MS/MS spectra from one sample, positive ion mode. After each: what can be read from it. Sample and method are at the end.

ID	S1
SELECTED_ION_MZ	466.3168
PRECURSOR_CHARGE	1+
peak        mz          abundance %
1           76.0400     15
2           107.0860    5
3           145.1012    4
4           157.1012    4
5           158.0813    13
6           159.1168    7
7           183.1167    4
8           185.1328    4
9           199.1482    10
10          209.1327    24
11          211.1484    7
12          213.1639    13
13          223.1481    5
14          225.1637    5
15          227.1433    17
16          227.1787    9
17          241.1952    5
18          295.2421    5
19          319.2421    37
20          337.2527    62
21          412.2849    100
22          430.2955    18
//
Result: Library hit: glycocholic acid; C26H43NO6; [M+H]+; CC(CCC(=O)NCC(=O)O)C1CCC2C3C(O)CC4CC(O)CCC4(C)C3CC(O)C12C. RT 5.5 min.

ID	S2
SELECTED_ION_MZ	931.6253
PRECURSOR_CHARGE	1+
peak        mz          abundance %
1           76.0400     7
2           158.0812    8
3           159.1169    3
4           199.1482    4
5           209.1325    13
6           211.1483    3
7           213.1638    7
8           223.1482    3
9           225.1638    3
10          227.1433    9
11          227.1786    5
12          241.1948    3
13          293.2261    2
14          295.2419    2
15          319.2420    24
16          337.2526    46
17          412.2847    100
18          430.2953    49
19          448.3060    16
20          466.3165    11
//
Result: The ion is C52H87N2O12+. RT 5.4 min.
Possible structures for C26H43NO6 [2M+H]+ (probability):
  glycocholic acid, CC(CCC(=O)NCC(=O)O)C1CCC2C3C(O)CC4CC(O)CCC4(C)C3CC(O)C12C, p=30%
  CC(CCC(=O)NCC(=O)O)C1CCC2C3(O)CCC4CC(O)CCC4(C)C3CC(O)C12C, p=8%
  glycohyocholic acid, CC(CCC(=O)NCC(=O)O)C1CCC2C3C(O)C(O)C4CC(O)CCC4(C)C3CCC12C, p=5%
  something else, p=57%

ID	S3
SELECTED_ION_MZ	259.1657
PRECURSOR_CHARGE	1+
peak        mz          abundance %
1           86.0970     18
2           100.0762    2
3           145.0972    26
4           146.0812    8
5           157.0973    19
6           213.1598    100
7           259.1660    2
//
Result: The ion is C12H23N2O4+. Likely class: Carboxylic acids and derivatives. RT 5.5 min.

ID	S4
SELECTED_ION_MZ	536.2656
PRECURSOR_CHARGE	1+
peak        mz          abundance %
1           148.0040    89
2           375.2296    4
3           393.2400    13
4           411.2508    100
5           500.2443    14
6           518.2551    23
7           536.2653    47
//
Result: C26H43NO7S, [M+Na]+, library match (level 2). SMILES CC(CCC(=O)NCCS(=O)(=O)O)C1CCC2C3C(O)CC4CC(=O)CCC4(C)C3CC(O)C12C. RT 5.5 min.

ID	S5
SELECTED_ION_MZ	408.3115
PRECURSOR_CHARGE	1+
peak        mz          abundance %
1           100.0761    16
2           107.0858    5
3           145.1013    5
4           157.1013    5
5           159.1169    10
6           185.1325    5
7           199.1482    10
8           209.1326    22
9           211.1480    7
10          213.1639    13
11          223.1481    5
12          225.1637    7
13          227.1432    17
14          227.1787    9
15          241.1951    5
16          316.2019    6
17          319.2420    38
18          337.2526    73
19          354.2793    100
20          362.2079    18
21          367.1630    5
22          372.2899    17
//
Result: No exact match. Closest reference: glycocholic acid, CC(CCC(=O)NCC(=O)O)C1CCC2C3C(O)CC4CC(O)CCC4(C)C3CC(O)C12C ([M+H]+ 466.3163), shifted by -58.0055 (-C2H2O2). Ion C24H42NO4+, neutral C24H41NO4. The link is tentative. RT 5.4 min.

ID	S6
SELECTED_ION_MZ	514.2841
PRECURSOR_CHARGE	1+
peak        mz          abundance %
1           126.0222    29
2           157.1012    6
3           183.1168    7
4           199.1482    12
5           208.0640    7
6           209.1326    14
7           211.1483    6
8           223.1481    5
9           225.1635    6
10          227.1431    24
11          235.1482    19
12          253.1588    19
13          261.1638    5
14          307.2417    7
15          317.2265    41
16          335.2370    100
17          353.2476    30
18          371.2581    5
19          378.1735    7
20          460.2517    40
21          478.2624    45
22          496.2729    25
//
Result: The ion is C26H44NO7S+. RT 5.5 min.

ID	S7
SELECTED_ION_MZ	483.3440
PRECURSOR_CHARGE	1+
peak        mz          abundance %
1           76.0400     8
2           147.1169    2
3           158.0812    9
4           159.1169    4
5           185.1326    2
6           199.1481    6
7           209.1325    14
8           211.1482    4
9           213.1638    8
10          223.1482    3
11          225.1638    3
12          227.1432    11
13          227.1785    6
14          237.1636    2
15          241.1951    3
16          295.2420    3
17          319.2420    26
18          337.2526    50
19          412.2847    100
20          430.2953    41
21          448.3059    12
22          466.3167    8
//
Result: Neutral formula C26H43NO6 ([M+NH4]+); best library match glycocholic acid, SMILES CC(CCC(=O)NCC(=O)O)C1CCC2C3C(O)CC4CC(O)CCC4(C)C3CC(O)C12C. RT 5.4 min.

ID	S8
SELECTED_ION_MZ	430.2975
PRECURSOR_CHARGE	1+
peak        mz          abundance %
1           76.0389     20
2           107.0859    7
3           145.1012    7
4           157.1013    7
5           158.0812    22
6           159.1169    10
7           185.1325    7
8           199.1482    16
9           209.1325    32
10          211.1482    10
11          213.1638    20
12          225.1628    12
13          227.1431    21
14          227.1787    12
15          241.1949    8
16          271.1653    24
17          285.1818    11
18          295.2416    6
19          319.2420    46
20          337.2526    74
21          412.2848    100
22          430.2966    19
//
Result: The ion is C26H40NO4+. RT 5.4 min.

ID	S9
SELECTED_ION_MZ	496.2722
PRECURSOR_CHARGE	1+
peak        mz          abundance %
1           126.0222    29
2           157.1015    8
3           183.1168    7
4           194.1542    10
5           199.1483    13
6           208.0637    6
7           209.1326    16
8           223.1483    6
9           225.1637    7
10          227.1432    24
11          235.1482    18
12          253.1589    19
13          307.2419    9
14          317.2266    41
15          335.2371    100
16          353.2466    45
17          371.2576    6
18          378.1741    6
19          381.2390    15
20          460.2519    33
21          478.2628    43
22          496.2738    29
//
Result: The ion is C26H42NO6S+. RT 5.5 min.

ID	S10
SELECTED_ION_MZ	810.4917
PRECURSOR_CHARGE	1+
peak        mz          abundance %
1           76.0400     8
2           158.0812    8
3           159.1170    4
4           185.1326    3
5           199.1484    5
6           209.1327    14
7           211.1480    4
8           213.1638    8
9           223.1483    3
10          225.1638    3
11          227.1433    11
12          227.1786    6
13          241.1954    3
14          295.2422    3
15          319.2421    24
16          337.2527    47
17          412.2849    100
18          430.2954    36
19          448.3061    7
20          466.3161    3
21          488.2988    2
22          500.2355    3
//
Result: No confident match or formula. RT 5.4 min.

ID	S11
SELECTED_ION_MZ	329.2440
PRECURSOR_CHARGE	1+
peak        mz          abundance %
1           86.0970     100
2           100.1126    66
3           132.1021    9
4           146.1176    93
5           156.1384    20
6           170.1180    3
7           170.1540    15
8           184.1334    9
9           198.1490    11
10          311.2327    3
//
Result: Likely formula C17H32N2O4 ([M+H]+, ion C17H33N2O4+). RT 5.5 min.

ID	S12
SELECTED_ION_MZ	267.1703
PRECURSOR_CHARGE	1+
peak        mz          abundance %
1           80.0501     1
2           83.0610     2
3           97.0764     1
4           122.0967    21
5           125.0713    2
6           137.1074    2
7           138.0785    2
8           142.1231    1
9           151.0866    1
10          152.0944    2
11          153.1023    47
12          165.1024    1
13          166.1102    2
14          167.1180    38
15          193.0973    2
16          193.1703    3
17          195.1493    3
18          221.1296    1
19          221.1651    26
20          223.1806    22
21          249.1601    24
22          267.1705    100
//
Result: The ion is C14H23N2O3+. RT 5.4 min.

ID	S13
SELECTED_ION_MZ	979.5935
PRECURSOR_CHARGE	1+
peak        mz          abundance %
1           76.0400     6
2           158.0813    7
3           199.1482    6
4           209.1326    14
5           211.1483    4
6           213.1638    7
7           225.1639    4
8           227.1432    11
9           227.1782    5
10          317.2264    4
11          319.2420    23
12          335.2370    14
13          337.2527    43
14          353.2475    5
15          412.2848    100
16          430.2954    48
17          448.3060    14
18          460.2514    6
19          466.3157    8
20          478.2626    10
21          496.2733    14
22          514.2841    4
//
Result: No confident match or formula. RT 5.5 min.

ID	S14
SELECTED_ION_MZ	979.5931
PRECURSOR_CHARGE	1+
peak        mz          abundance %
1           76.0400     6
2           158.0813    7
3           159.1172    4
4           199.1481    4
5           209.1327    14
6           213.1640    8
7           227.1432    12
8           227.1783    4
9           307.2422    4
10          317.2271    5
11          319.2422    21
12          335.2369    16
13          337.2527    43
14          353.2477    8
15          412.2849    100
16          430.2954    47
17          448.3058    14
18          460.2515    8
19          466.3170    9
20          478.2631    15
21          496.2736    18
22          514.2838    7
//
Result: No annotation. RT 5.5 min.

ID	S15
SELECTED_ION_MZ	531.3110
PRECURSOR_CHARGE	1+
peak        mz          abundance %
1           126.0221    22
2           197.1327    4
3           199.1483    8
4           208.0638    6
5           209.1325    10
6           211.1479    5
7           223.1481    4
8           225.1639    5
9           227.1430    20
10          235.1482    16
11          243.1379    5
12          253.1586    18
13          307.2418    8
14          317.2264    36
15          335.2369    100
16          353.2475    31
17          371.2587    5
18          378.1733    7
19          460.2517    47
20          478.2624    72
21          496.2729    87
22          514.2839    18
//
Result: Likely formula C26H43NO7S ([M+NH4]+, ion C26H47N2O7S+). Likely class: Steroids and steroid derivatives. RT 5.5 min.
Possible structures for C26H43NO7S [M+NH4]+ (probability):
  7-oxo-taurodeoxycholate, CC(CCC(=O)NCCS(=O)(=O)O)C1CCC2C3C(=O)CC4CC(O)CCC4(C)C3CC(O)C12C, p=44%
  something else, p=56%

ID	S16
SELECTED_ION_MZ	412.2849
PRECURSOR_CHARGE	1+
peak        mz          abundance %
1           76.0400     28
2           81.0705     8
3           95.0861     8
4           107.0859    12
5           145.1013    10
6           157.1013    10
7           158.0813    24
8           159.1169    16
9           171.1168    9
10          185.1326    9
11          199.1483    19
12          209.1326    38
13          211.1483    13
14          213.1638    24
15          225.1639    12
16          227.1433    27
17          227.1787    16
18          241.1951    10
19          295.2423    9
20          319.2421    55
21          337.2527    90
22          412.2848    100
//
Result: The ion is C26H38NO3+. Possibly formed in the source. RT 5.4 min.

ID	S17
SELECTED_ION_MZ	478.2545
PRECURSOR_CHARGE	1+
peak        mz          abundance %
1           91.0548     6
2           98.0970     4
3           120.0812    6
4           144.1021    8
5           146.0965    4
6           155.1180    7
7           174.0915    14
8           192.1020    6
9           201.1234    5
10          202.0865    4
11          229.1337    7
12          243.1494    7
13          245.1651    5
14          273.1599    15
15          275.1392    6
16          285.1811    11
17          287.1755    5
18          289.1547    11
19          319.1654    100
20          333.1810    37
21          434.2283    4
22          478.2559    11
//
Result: Likely formula C24H35N3O7 ([M+H]+, ion C24H36N3O7+). Likely class: Carboxylic acids and derivatives. RT 5.4 min.

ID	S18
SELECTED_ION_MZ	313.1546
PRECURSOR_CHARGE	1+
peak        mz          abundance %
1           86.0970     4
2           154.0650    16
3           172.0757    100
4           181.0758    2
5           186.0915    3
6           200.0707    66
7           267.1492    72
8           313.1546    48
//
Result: Likely formula C18H20N2O3 ([M+H]+, ion C18H21N2O3+). RT 5.5 min.

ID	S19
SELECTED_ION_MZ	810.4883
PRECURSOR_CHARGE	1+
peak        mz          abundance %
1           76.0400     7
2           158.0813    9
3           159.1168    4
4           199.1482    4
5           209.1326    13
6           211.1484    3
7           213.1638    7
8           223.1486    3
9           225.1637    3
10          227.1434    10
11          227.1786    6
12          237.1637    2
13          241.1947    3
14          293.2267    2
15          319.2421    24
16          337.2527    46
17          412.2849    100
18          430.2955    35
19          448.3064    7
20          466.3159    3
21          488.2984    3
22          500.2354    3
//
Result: Unassigned. RT 5.4 min.

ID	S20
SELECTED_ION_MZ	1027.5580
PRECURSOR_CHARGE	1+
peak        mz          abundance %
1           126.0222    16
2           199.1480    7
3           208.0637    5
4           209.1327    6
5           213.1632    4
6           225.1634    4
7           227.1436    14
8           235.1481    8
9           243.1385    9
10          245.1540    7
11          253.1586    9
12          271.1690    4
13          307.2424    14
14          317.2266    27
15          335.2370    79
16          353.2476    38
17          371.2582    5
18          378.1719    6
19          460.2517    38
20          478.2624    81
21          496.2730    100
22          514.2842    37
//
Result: The ion is C52H87N2O14S2+. RT 5.5 min.

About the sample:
Organism: Alteromonas
MS platform: Q Exactive
Extract: PPL SPE, not acidified
Genotype: wild type
Medium: iron-supplemented medium
Dataset: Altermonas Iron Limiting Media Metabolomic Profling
